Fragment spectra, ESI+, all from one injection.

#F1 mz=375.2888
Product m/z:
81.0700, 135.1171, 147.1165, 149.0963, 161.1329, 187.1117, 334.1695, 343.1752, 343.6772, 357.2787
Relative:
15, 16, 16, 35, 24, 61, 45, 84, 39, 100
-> Ion formula C24H39O3+; adduct and structure open. Likely class: Steroids and steroid derivatives. Retention time: 5.9 min.
Assigned peaks: 81.0700 = C6H9+ | 135.1171 = C10H15+ | 147.1165 = C11H15+ | 149.0963 = C10H13O+ | 161.1329 = C12H17+ | 187.1117 = C13H15O+ | 357.2787 = C24H37O2+ (loss of H2O)

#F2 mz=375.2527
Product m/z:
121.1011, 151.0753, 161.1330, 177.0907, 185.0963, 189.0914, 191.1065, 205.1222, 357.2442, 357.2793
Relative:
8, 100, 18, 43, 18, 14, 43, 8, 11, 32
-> Ion formula C23H35O4+; adduct and structure open. Retention time: 6.0 min.
Assigned peaks: 121.1011 = C9H13+ | 151.0753 = C9H11O2+ | 161.1330 = C12H17+ | 177.0907 = C11H13O2+ | 185.0963 = C13H13O+ | 189.0914 = C12H13O2+ | 191.1065 = C12H15O2+ | 205.1222 = C13H17O2+ | 357.2442 = C23H33O3+ (loss of H2O)

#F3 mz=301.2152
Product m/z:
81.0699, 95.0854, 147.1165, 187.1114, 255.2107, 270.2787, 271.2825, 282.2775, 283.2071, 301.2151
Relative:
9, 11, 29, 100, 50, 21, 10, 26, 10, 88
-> Ion formula C20H29O2+; adduct and structure open. Retention time: 6.1 min.
Assigned peaks: 81.0699 = C6H9+ | 95.0854 = C7H11+ | 147.1165 = C11H15+ | 187.1114 = C13H15O+ | 255.2107 = C19H27+ (loss of CH2O2) | 283.2071 = C20H27O+ (loss of H2O) | 301.2151 = precursor

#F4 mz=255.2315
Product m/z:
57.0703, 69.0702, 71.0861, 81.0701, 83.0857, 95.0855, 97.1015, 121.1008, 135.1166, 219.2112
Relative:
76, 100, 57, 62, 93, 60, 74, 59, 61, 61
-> Ion formula C16H31O2+; adduct and structure open. Likely class: Fatty Acyls. Retention time: 6.1 min.
Assigned peaks: 57.0703 = C4H9+ | 69.0702 = C5H9+ | 71.0861 = C5H11+ | 81.0701 = C6H9+ | 83.0857 = C6H11+ | 95.0855 = C7H11+ | 97.1015 = C7H13+ | 121.1008 = C9H13+ | 135.1166 = C10H15+ | 219.2112 = C16H27+ (loss of 2 H2O)

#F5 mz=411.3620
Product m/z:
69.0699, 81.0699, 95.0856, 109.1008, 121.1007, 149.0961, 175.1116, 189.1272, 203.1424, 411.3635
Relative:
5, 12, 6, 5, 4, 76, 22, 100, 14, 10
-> Ion formula C29H47O+; adduct and structure open. Likely class: Prenol lipids. Retention time: 6.1 min.
Assigned peaks: 69.0699 = C5H9+ | 81.0699 = C6H9+ | 95.0856 = C7H11+ | 109.1008 = C8H13+ | 149.0961 = C10H13O+ | 175.1116 = C12H15O+ | 189.1272 = C13H17O+ | 203.1424 = C14H19O+ | 411.3635 = precursor

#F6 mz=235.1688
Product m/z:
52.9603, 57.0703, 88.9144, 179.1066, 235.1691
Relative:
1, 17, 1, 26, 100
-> Likely formula C15H22O2 ([M+H]+, ion C15H23O2+). Retention time: 6.2 min.
Assigned peaks: 57.0703 = C4H9+ | 179.1066 = C11H15O2+ (loss of C4H8) | 235.1691 = precursor
Chance of each structure for C15H22O2 [M+H]+: 0.41 3,5-Ditert-butyl-4-hydroxybenzaldehyde, CC(C)(C)c1cc(C=O)cc(C(C)(C)C)c1O | 0.06 3,5-Di-tert-butylsalicylaldehyde, CC(C)(C)c1cc(C=O)c(O)c(C(C)(C)C)c1 | 0.53 not listed

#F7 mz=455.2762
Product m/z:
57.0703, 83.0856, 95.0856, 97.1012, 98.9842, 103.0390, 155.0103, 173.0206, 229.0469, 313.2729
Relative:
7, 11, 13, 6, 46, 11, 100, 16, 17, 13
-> Likely formula C21H43O8P ([M+H]+, ion C21H44O8P+). Likely class: Glycerophospholipids. Retention time: 6.2 min.
Assigned peaks: 57.0703 = C4H9+ | 83.0856 = C6H11+ | 95.0856 = C7H11+ | 97.1012 = C7H13+ | 98.9842 = H4O4P+ | 103.0390 = C4H7O3+ | 155.0103 = C3H8O5P+ | 173.0206 = C3H10O6P+ | 229.0469 = C6H14O7P+ | 313.2729 = C19H37O3+

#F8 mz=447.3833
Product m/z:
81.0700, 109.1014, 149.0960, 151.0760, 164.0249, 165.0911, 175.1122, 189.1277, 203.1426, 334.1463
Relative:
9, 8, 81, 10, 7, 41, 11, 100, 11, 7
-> Likely formula C29H50O3 ([M+H]+, ion C29H51O3+). Likely class: Prenol lipids. Retention time: 6.2 min.
Assigned peaks: 81.0700 = C6H9+ | 109.1014 = C8H13+ | 149.0960 = C10H13O+ | 151.0760 = C9H11O2+ | 165.0911 = C10H13O2+ | 175.1122 = C12H15O+ | 189.1277 = C13H17O+ | 203.1426 = C14H19O+
Chance of each structure for C29H50O3 [M+H]+: 0.07 13-hydroxy-alpha-tocopherol, Cc1c(C)c2c(c(C)c1O)CCC(C)(CCCC(C)CCCC(C)CCCC(C)CO)O2 | 0.05 Cc1c(C)c2c(c(C)c1O)CCC(C)(CCCC(C)CCCC(C)CCCC(C)(C)O)O2 | 0.03 Tocopherylquinone, CC1=C(C)C(=O)C(CCC(C)(O)CCCC(C)CCCC(C)CCCC(C)C)=C(C)C1=O | 0.85 not listed

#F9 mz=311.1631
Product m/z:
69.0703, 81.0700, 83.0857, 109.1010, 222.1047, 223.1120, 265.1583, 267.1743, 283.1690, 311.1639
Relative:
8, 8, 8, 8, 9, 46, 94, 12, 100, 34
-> Ion formula C20H23O3+; adduct and structure open. Retention time: 6.2 min.
Assigned peaks: 69.0703 = C5H9+ | 81.0700 = C6H9+ | 83.0857 = C6H11+ | 109.1010 = C8H13+ | 223.1120 = C16H15O+ (loss of C4H8O2) | 265.1583 = C19H21O+ (loss of CH2O2) | 267.1743 = C19H23O+ (loss of CO2) | 283.1690 = C19H23O2+ (loss of CO) | 311.1639 = precursor

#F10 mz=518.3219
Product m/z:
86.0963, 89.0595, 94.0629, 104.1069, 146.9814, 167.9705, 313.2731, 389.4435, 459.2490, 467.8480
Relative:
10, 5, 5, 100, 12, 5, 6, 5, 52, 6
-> Lipid LPC 16:0 (C24H50NO7P, [M+Na]+), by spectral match. Branching and the place of the chain on the backbone are not determined. (lysophosphatidylcholine). Retention time: 6.3 min.
Assigned peaks: 86.0963 = C5H12N+ | 104.1069 = C5H14NO+ | 146.9814 = C2H5NaO4P+ | 313.2731 = C19H37O3+ | 459.2490 = C21H41NaO7P+ (loss of C3H9N)

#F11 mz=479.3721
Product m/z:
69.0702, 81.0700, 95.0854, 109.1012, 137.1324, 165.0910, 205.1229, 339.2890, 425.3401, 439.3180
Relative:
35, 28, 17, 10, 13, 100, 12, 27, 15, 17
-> Likely formula C29H50O5 ([M+H]+, ion C29H51O5+). Likely class: Prenol lipids. Retention time: 6.4 min.
Assigned peaks: 69.0702 = C5H9+ | 81.0700 = C6H9+ | 95.0854 = C7H11+ | 109.1012 = C8H13+ | 137.1324 = C10H17+ | 165.0910 = C10H13O2+ | 205.1229 = C13H17O2+ | 339.2890 = C21H39O3+ | 425.3401 = C29H45O2+ (loss of 3 H2O)
Chance of each structure for C29H50O5 [M+H]+: 0.30 Cc1c(C)c2c(c(C)c1O)CCC(C)(CCCC(C)CCCC(C)(O)CCC(O)C(C)(C)O)O2 | 0.12 Cc1c(C)c2c(c(C)c1O)CCC(C)(CCCC(CO)CCCC(CO)CCCC(C)CO)O2 | 0.06 CCC(O)C(O)CCC(C)(O)CCCC(C)CCCC1(C)CCc2c(C)c(O)c(C)c(C)c2O1 | 0.52 not listed

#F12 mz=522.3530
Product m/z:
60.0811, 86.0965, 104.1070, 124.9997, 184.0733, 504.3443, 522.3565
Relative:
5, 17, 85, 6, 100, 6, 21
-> [M+H]+ of LPC 18:1, C26H52NO7P (rule-based lipid annotation). The chain is known only by its carbons and double bonds. Retention time: 6.5 min.
Assigned peaks: 60.0811 = C3H10N+ | 86.0965 = C5H12N+ | 104.1070 = C5H14NO+ | 124.9997 = C2H6O4P+ | 184.0733 = C5H15NO4P+ | 504.3443 = C26H51NO6P+ (loss of H2O) | 522.3565 = precursor

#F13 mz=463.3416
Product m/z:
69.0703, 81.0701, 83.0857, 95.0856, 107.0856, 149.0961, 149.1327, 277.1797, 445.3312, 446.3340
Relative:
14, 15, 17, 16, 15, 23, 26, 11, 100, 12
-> Ion formula C28H47O5+; adduct and structure open. Retention time: 6.6 min.
Assigned peaks: 69.0703 = C5H9+ | 81.0701 = C6H9+ | 83.0857 = C6H11+ | 95.0856 = C7H11+ | 107.0856 = C8H11+ | 149.0961 = C10H13O+ | 149.1327 = C11H17+ | 277.1797 = C17H25O3+ | 445.3312 = C28H45O4+ (loss of H2O)

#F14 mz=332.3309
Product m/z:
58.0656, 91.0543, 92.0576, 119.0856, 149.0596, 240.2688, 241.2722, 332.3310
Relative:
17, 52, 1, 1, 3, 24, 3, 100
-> Ion formula C23H42N+; adduct and structure open. Likely class: Benzene and substituted derivatives. Retention time: 6.6 min.
Assigned peaks: 58.0656 = C3H8N+ | 91.0543 = C7H7+ | 240.2688 = C16H34N+ (loss of C7H8) | 332.3310 = precursor

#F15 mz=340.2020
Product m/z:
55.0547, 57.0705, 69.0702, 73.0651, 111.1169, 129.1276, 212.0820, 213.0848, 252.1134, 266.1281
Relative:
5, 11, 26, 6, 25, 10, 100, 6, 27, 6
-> Likely formula C20H25N3O2 ([M+H]+, ion C20H26N3O2+). Retention time: 6.6 min.
Assigned peaks: 55.0547 = C4H7+ | 57.0705 = C4H9+ | 69.0702 = C5H9+ | 73.0651 = C4H9O+ | 111.1169 = C8H15+ | 129.1276 = C8H17O+ | 212.0820 = C12H10N3O+ | 252.1134 = C15H14N3O+ (loss of C5H12O) | 266.1281 = C16H16N3O+ (loss of C4H10O)

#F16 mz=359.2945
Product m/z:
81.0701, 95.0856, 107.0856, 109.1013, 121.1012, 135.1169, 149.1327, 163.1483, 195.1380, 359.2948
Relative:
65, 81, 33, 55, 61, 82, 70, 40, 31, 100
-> Ion formula C24H39O2+; adduct and structure open. Likely class: Steroids and steroid derivatives. Retention time: 6.7 min.
Assigned peaks: 81.0701 = C6H9+ | 95.0856 = C7H11+ | 107.0856 = C8H11+ | 109.1013 = C8H13+ | 121.1012 = C9H13+ | 135.1169 = C10H15+ | 149.1327 = C11H17+ | 163.1483 = C12H19+ | 195.1380 = C12H19O2+ | 359.2948 = precursor

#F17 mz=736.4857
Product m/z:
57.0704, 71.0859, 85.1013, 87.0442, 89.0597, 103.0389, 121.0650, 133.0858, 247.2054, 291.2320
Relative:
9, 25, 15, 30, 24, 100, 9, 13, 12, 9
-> Likely formula C37H66O13 ([M+NH4]+, ion C37H70NO13+). Likely class: Phenol ethers. Retention time: 6.7 min.
Assigned peaks: 57.0704 = C4H9+ | 71.0859 = C5H11+ | 85.1013 = C6H13+ | 87.0442 = C4H7O2+ | 89.0597 = C4H9O2+ | 103.0389 = C4H7O3+ | 121.0650 = C8H9O+ | 133.0858 = C6H13O3+ | 247.2054 = C17H27O+ | 291.2320 = C19H31O2+
Chance of each structure for C37H66O13 [M+NH4]+: 0.45 CCCCCCCCCc1ccc(OCCOCCOCCOCCOCCOCCOCCOCCOCCOCCOCC(=O)O)cc1 | 0.07 CCC(C)CCC(CC)c1ccc(OCCOCCOCCOCCOCCOCCOCCOCCOCCOCCOCC(=O)O)cc1 | 0.48 not listed

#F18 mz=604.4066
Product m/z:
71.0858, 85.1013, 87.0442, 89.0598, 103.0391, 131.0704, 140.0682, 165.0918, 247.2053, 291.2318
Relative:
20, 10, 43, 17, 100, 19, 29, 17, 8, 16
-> Level 3: related to the [M+NH4]+ ion of Nonoxynol-9, CCCCCCCCCc1ccc(OCCOCCOCCOCCOCCOCCOCCOCCOCCO)cc1, with -C2H6 (-30.0470 Da). 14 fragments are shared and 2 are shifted. So [M+NH4]+ of C31H54O10. The formula is firmer than the structure. Retention time: 6.7 min.
Assigned peaks: 71.0858 = C5H11+ | 85.1013 = C6H13+ | 87.0442 = C4H7O2+ | 89.0598 = C4H9O2+ | 103.0391 = C4H7O3+ | 131.0704 = C6H11O3+ | 165.0918 = C10H13O2+ | 247.2053 = C17H27O+ | 291.2318 = C19H31O2+

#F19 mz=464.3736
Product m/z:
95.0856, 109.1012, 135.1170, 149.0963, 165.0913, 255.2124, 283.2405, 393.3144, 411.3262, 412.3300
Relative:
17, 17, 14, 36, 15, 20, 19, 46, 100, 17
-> Likely formula C28H46O4 ([M+NH4]+, ion C28H50NO4+). Likely class: Steroids and steroid derivatives. Retention time: 6.8 min.
Assigned peaks: 95.0856 = C7H11+ | 109.1012 = C8H13+ | 135.1170 = C10H15+ | 149.0963 = C10H13O+ | 165.0913 = C10H13O2+ | 393.3144 = C28H41O+ (loss of H9NO3) | 411.3262 = C28H43O2+ (loss of 2 H2O + NH3)

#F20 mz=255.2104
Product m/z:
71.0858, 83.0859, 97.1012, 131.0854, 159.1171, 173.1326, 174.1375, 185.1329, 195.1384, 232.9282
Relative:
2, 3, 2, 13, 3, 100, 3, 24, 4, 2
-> Ion formula C19H27+; adduct and structure open. Retention time: 6.8 min.
Assigned peaks: 131.0854 = C10H11+ | 173.1326 = C13H17+ (loss of C6H10) | 185.1329 = C14H17+ (loss of C5H10)

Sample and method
Source: Rattus norvegicus
MS platform: maXis
Preparation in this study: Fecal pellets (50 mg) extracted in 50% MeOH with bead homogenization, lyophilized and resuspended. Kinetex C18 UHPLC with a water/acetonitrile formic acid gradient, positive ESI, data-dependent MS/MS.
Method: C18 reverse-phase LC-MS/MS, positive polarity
Material: feces
Project: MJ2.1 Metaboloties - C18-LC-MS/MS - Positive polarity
Keywords: MJ2.1 metabolites
Repository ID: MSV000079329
